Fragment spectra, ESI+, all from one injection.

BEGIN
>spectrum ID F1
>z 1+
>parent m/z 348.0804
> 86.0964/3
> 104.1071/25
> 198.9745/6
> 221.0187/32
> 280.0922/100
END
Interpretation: Level 4: C16H14FN3O3S | [M+H]+.
Assigned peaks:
  221.0187 C10H6FN2OS+

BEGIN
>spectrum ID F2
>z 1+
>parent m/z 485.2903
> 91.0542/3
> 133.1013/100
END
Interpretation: CCCc1ccc(C2OC(C(O)CO)C3OC(c4ccc(CCC)cc4)OC(CCC)C3O2)cc1; C29H40O6, [M+H]+. No standard was run. (p = 0.96).
Structure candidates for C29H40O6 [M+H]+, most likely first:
  CCCc1ccc(C2OC(C(O)CO)C3OC(c4ccc(CCC)cc4)OC(CCC)C3O2)cc1: 96%
  none of these: 4%
Assigned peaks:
  133.1013 C10H13+

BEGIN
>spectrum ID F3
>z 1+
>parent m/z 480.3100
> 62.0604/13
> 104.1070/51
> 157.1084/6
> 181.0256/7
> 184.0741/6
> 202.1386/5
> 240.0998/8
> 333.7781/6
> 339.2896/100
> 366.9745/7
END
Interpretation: Composition C23H47NO7P+; not identified further. Likely class: Glycerophospholipids. (p = 1.00).
Assigned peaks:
  62.0604 C2H8NO+
  104.1070 C5H14NO+
  181.0256 C5H10O5P+
  184.0741 C5H15NO4P+
  240.0998 C8H19NO5P+
  339.2896 C21H39O3+

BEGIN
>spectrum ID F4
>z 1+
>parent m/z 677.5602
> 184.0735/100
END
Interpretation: [M+H]+ of SM 32:0;O2, C37H77N2O6P. (p = 0.91).
Assigned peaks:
  184.0735 C5H15NO4P+

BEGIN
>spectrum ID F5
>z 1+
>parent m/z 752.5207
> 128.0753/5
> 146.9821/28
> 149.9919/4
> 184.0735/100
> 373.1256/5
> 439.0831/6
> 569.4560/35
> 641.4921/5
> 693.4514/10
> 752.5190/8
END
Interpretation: Composition C40H76NNaO8P+; not identified further. Likely class: Glycerophospholipids. (p = 0.98).
Assigned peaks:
  146.9821 C2H5NaO4P+
  149.9919 CH6NNaO4P+
  641.4921 C37H70O6P+
  752.5190 C40H76NNaO8P+ (precursor)

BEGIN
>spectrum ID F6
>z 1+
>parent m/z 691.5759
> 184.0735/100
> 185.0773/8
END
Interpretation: Fragments are those of a sphingomyelin. Mass fits SM 33:0;O2, C38H79N2O6P, as [M+H]+.
Assigned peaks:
  184.0735 C5H15NO4P+

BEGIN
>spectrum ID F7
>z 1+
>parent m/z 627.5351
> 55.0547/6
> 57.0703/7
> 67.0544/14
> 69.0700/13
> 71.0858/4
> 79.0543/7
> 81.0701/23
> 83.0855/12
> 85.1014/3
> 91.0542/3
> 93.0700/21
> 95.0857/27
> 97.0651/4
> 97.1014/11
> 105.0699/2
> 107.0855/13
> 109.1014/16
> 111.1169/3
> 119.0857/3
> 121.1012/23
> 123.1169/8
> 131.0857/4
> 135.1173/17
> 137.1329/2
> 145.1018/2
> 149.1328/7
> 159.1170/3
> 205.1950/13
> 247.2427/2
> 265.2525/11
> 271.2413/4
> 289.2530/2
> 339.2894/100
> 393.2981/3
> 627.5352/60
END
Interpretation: Composition C41H71O4+; not identified further. Likely class: Glycerolipids. (p = 0.98).
Assigned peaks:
  55.0547 C4H7+
  57.0703 C4H9+
  67.0544 C5H7+
  69.0700 C5H9+
  79.0543 C6H7+
  81.0701 C6H9+
  83.0855 C6H11+
  93.0700 C7H9+
  95.0857 C7H11+
  97.1014 C7H13+
  107.0855 C8H11+
  109.1014 C8H13+
  121.1012 C9H13+
  123.1169 C9H15+
  135.1173 C10H15+
  149.1328 C11H17+
  205.1950 C15H25+
  265.2525 C18H33O+
  339.2894 C21H39O3+
  627.5352 C41H71O4+ (precursor)

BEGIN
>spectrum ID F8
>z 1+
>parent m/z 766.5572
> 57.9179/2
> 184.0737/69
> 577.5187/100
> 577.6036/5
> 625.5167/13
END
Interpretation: Composition C40H81NO10P+; not identified further. Likely class: Glycerophospholipids. (p = 0.94).
Assigned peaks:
  184.0737 C5H15NO4P+
  577.5187 C37H69O4+
  625.5167 C34H74O7P+

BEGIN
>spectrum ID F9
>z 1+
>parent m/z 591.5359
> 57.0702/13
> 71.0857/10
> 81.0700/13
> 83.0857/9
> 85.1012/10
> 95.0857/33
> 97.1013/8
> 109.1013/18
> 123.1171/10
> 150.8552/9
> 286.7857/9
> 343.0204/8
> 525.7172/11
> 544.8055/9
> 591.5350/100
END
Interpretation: Ion formula probably C38H71O4+.
Assigned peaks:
  57.0702 C4H9+
  71.0857 C5H11+
  81.0700 C6H9+
  83.0857 C6H11+
  85.1012 C6H13+
  95.0857 C7H11+
  97.1013 C7H13+
  109.1013 C8H13+
  123.1171 C9H15+
  591.5350 C38H71O4+ (precursor)

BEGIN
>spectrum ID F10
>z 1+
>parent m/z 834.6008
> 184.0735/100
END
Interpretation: Fragments are those of a phosphatidylcholine. Mass fits PC 40:6, C48H84NO8P, as [M+H]+.
Assigned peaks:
  184.0735 C5H15NO4P+

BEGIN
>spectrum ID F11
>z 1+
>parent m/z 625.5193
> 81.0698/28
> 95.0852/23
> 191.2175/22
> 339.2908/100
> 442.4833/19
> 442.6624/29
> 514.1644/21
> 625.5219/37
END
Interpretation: Composition C39H70NaO4+; not identified further. This ion alone may not settle the call. (p = 0.96).
Assigned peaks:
  81.0698 C6H9+
  95.0852 C7H11+
  339.2908 C21H39O3+
  625.5219 C39H70NaO4+ (precursor)

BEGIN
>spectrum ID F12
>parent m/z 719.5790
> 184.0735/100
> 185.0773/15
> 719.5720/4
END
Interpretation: Unknown.

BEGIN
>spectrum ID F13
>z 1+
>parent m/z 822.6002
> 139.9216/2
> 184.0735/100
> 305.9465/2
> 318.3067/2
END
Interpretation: C47H85NO8P+; most likely C47H84NO8P as [M+H]+. No structure assigned. Likely class: Glycerophospholipids. (p = 0.93).
Assigned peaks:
  184.0735 C5H15NO4P+

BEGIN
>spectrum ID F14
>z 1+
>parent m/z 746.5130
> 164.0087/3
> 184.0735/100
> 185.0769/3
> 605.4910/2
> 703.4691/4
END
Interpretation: Composition C41H74NNaO7P+; not identified further. Likely class: Glycerophospholipids. This ion alone may not settle the call. (p = 0.91).

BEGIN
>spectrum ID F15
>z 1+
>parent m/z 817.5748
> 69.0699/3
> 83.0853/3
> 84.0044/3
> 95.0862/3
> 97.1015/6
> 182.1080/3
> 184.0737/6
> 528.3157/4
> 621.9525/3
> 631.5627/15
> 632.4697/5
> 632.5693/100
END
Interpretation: Composition C48H82O8P+; not identified further. This ion alone may not settle the call. (p = 0.92).
Assigned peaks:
  97.1015 C7H13+

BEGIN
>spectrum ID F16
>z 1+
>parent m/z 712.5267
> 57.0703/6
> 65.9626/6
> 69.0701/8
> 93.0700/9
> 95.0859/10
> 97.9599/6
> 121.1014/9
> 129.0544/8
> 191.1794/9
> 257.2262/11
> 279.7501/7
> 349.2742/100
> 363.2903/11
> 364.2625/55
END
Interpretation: Composition C40H75NO7P+; not identified further. Likely class: Glycerophospholipids. (p = 0.97).
Assigned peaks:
  57.0703 C4H9+
  69.0701 C5H9+
  93.0700 C7H9+
  95.0859 C7H11+
  121.1014 C9H13+
  129.0544 C6H9O3+
  191.1794 C14H23+
  257.2262 C19H29+
  349.2742 C22H37O3+
  363.2903 C23H39O3+

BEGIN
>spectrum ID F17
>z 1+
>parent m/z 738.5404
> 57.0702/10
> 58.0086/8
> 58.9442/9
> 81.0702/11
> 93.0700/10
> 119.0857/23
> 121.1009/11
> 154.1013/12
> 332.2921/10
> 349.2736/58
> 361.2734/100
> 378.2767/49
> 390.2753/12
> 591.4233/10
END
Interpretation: Composition C42H77NO7P+; not identified further. Likely class: Glycerophospholipids. (p = 1.00).
Assigned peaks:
  57.0702 C4H9+
  81.0702 C6H9+
  93.0700 C7H9+
  119.0857 C9H11+
  121.1009 C9H13+
  349.2736 C22H37O3+
  361.2734 C23H37O3+
  378.2767 C19H41NO4P+
  390.2753 C24H38O4+•

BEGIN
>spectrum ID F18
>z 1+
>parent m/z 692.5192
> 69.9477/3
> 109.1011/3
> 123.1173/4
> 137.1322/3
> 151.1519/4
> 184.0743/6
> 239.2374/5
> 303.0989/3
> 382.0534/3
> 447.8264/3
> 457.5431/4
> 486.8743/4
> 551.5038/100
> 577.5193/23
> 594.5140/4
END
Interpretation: Composition C37H75NO8P+; not identified further. Likely class: Glycerophospholipids. (p = 0.95).
Assigned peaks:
  123.1173 C9H15+
  184.0743 C5H15NO4P+
  239.2374 C16H31O+
  551.5038 C35H67O4+

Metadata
Organism: Homo sapiens
Mass spectrometer: Thermo Q Exactive Orbitrap
Study design: Lipidomics of prostate cancer 22Rv1 cells comparing control with two CRISPR knockouts of THEM6, a gene linked to treatment resistance and lipid homeostasis. Each cell line was extracted in three biological replicates with three technical injections each.
Run details: strain: 22Rv1; extract: butanol-methanol 1:1; material: prostate cancer cells; genotype: wild type control; condition: 22rv1_CTL
Study: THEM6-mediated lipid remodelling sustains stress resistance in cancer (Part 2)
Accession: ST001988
